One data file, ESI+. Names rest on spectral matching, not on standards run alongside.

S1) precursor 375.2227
(56.0497 9) C3H6N+
(70.0650 30) C4H8N+
(72.0807 38) C4H10N+
(74.0599 23) C3H8NO+
(84.0442 53) C4H6NO+
(84.0806 53) C5H10N+
(86.0962 100) C5H12N+
(88.0391 8) C3H6NO2+
(102.0546 12) C4H8NO2+
(110.0711 10) C5H8N3+
(120.0805 14) C8H10N+
(129.1019 61) C6H13N2O+
(144.0651 34) C6H10NO3+
(147.0763 13) C5H11N2O3+
(161.0916 38) C6H13N2O3+
(186.1235 10) C8H16N3O2+ loss of C8H15NO4
(191.1023 11) C7H15N2O4+ loss of C9H16N2O2
(242.1858 9) C12H24N3O2+ loss of C4H7NO4
(244.0925 8) C9H14N3O5+ loss of C7H17NO
(262.1389 13) C10H20N3O5+ loss of C6H11NO
(294.1441 8) C14H20N3O4+ loss of C2H11NO2
(375.2255 14) C16H31N4O6+ (precursor)
Assignment: Tentative composition C16H31N4O6+. Elutes at 78 s.

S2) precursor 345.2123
(70.0651 21) C4H8N+
(72.0807 29) C4H10N+
(83.0602 4) C4H7N2+
(84.0442 19) C4H6NO+
(84.0806 22) C5H10N+
(86.0962 61) C5H12N+
(91.0540 22) C7H7+
(110.0709 3)
(115.0862 3)
(116.0703 3)
(118.0857 5) C5H12NO2+
(119.0489 15) C8H7O+
(129.1019 22) C6H13N2O+
(136.0754 100) C8H10NO+
(144.0654 14) C6H10NO3+
(157.1332 11) C8H17N2O+ loss of C7H12N2O4
(161.0916 30) C6H13N2O3+ loss of C9H16N2O2
(182.0807 5) C9H12NO3+ loss of C6H17N3O2
(183.1123 5) C9H15N2O2+ loss of C6H14N2O3
(185.1282 10) C9H17N2O2+ loss of C6H12N2O3
(232.1281 7) C9H18N3O4+ loss of C6H11NO
(256.1632 4)
Assignment: C15H29N4O5+; most likely C15H28N4O5 as [M+H]+. No structure assigned. Elutes at 71 s.

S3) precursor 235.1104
(55.0544 10) C4H7+ loss of C5H12N2O3S
(56.0496 61) C3H6N+ loss of C6H13NO3S
(61.0107 29) C2H5S+ loss of C7H14N2O3
(72.0806 83) C4H10N+ loss of C5H9NO3S
(74.0598 8) C3H8NO+ loss of C6H11NO2S
(76.0213 6) C2H6NS+ loss of C7H13NO3
(86.0962 46) C5H12N+ loss of C4H7NO3S
(88.0391 5) C3H6NO2+ loss of C6H13NOS
(104.0525 96) C4H10NS+ loss of C5H9NO3
(110.0710 20)
(116.0703 7) C5H10NO2+ loss of C4H9NOS
(120.0804 12) C8H10N+ loss of CH9NO3S
(127.0862 20) C6H11N2O+ loss of C3H8O2S
(130.0646 5) C9H8N+ loss of H11NO3S
(132.1016 5) C6H14NO2+ loss of C3H5NOS
(144.0651 5) C6H10NO3+ loss of C3H9NS
(147.0470 31) C6H11O2S+ loss of C3H8N2O
(156.0763 17)
(164.0734 100) C6H14NO2S+ loss of C3H5NO
(175.0892 13) C7H15N2OS+ loss of C2H4O2
(187.1073 13) C8H15N2O3+ loss of CH4S
(235.1106 20) C9H19N2O3S+ (precursor)
Assignment: Composition C9H19N2O3S+; not identified further. Likely class: Carboxylic acids and derivatives. Elutes at 70 s.

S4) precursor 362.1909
(56.0496 12) C3H6N+
(70.0651 43) C4H8N+
(72.0807 49) C4H10N+
(74.0599 43) C3H8NO+
(84.0442 49) C4H6NO+
(84.0806 23) C5H10N+
(86.0962 100) C5H12N+
(88.0392 9) C3H6NO2+
(102.0548 22) C4H8NO2+
(110.0711 11) C5H8N3+
(120.0803 12) C8H10N+
(129.1019 14) C6H13N2O+
(132.1017 31) C6H14NO2+
(140.0703 27) C7H10NO2+
(162.0756 14) C6H12NO4+
(173.1282 17) C8H17N2O2+ loss of C7H11NO5
(201.1226 14) C9H17N2O3+ loss of C6H11NO4
(203.1027 12) C8H15N2O4+ loss of C7H13NO3
(215.1386 19) C10H19N2O3+ loss of C5H9NO4
(231.0970 16) C9H15N2O5+ loss of C6H13NO2
(243.1333 10) C11H19N2O4+ loss of C4H9NO3
(344.1779 10)
Assignment: C15H28N3O7+; most likely C15H27N3O7 as [M+H]+. No structure assigned. Elutes at 78 s.

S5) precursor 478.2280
(60.0446 6) C2H6NO+
(70.0651 100) C4H8N+
(72.0807 11) C4H10N+
(84.0443 11) C4H6NO+
(84.0807 9) C5H10N+
(86.0961 8) C5H12N+
(110.0712 2)
(120.0806 77) C8H10N+
(129.1021 4) C6H13N2O+
(130.0495 8) C5H8NO3+
(147.0755 7) C5H11N2O3+
(165.1020 8) C9H13N2O+
(203.1023 37) C8H15N2O4+
(217.1335 12) C13H17N2O+
(234.1080 11) C8H16N3O5+
(242.0810 2)
(245.1280 7) C14H17N2O2+
(276.1335 10) C14H18N3O3+
(332.1601 6) C17H22N3O4+ loss of C5H10N2O3
(478.2218 10)
Assignment: C22H32N5O7+; most likely C22H31N5O7 as [M+H]+. No structure assigned. Elutes at 71 s.
Ranked candidates for C22H31N5O7 [M+H]+: 21% NC(=O)CCC(NC(=O)C(N)Cc1ccccc1)C(=O)N1CCCC1C(=O)NC(CO)C(=O)O (in silico) | 79% none of these

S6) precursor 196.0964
(56.0496 4)
(70.0650 12)
(72.0807 3)
(80.9448 5)
(84.0806 17)
(91.0540 25) C7H7+ loss of C3H7NO3
(116.9659 9)
(119.0489 27) C8H7O+ loss of C2H7NO2
(120.0805 12)
(129.1020 4)
(136.0754 100) C8H10NO+ loss of C2H4O2
(137.0594 50) C8H9O2+ loss of C2H5NO
(142.9815 20)
(144.1016 4)
(147.0437 11) C9H7O2+ loss of CH7NO
(154.9414 4)
(154.9814 14)
(168.1014 4)
(172.9527 7)
(172.9918 4)
(179.0698 27) C10H11O3+ loss of NH3
(196.0958 11) C10H14NO3+ (precursor)
Assignment: C10H13NO3, [M+H]+: Tyrosine methyl ester or an isomer (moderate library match). COC(=O)C(N)Cc1ccc(O)cc1. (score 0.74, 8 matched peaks). Elutes at 64 s.

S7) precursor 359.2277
(55.0544 7) C4H7+
(56.0497 4) C3H6N+
(70.0650 32) C4H8N+
(72.0443 5) C3H6NO+
(72.0807 100) C4H10N+
(84.0442 18) C4H6NO+
(84.0806 31) C5H10N+
(86.0962 54) C5H12N+
(88.0212 5)
(110.0710 7) C5H8N3+
(129.1019 18) C6H13N2O+
(132.0474 5)
(133.0604 5) C4H9N2O3+
(142.0859 5) C7H12NO2+
(143.1174 5) C7H15N2O+
(144.0653 18) C6H10NO3+
(161.0917 39) C6H13N2O3+ loss of C10H18N2O2
(171.1487 25) C9H19N2O+ loss of C7H12N2O4
(199.1438 19) C10H19N2O2+ loss of C6H12N2O3
(199.1802 7) C11H23N2O+ loss of C5H8N2O4
(227.1749 7) C12H23N2O2+ loss of C4H8N2O3
(261.1261 29)
Assignment: C16H31N4O5+; most likely C16H30N4O5 as [M+H]+. No structure assigned. Likely class: Polypeptides. Elutes at 70 s.

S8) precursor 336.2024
(56.0497 4) C3H6N+
(60.0445 8) C2H6NO+
(70.0650 32) C4H8N+
(72.0807 29) C4H10N+
(84.0444 5) C4H6NO+
(84.0806 7) C5H10N+
(86.0962 11) C5H12N+
(104.0525 5)
(112.0867 7) C5H10N3+
(114.0910 3)
(120.0805 100) C8H10N+
(129.1019 6) C6H13N2O+
(130.0859 16) C6H12NO2+
(150.0579 12)
(159.1123 19) C7H15N2O2+ loss of C9H11N3O
(172.1076 24) C7H14N3O2+ loss of C9H12N2O
(187.1071 11) C8H15N2O3+ loss of C8H11N3
(187.1438 4)
(190.0970 12) C10H12N3O+ loss of C6H14N2O2
(237.0895 8)
(319.1762 6) C16H23N4O3+ loss of NH3
(336.2019 91) C16H26N5O3+ (precursor)
Assignment: C16H26N5O3+; most likely C16H25N5O3 as [M+H]+. No structure assigned. Elutes at 75 s.
Ranked candidates for C16H25N5O3 [M+H]+: 12% COC(=O)C(CCCNC(=N)N)NC(=O)C(N)Cc1ccccc1 (in silico) | 6% N=C(N)NCCCCC(NC(=O)C(N)Cc1ccccc1)C(=O)O (in silico) | 82% none of these

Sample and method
Organism: Mus musculus
MS platform: Q Exactive
Study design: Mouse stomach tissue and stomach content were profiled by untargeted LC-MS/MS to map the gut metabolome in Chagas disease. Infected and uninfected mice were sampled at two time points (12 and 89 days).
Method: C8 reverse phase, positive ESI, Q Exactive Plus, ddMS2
Material: stomach tissue
Data set: Mice GIMap Stomach Positive
MassIVE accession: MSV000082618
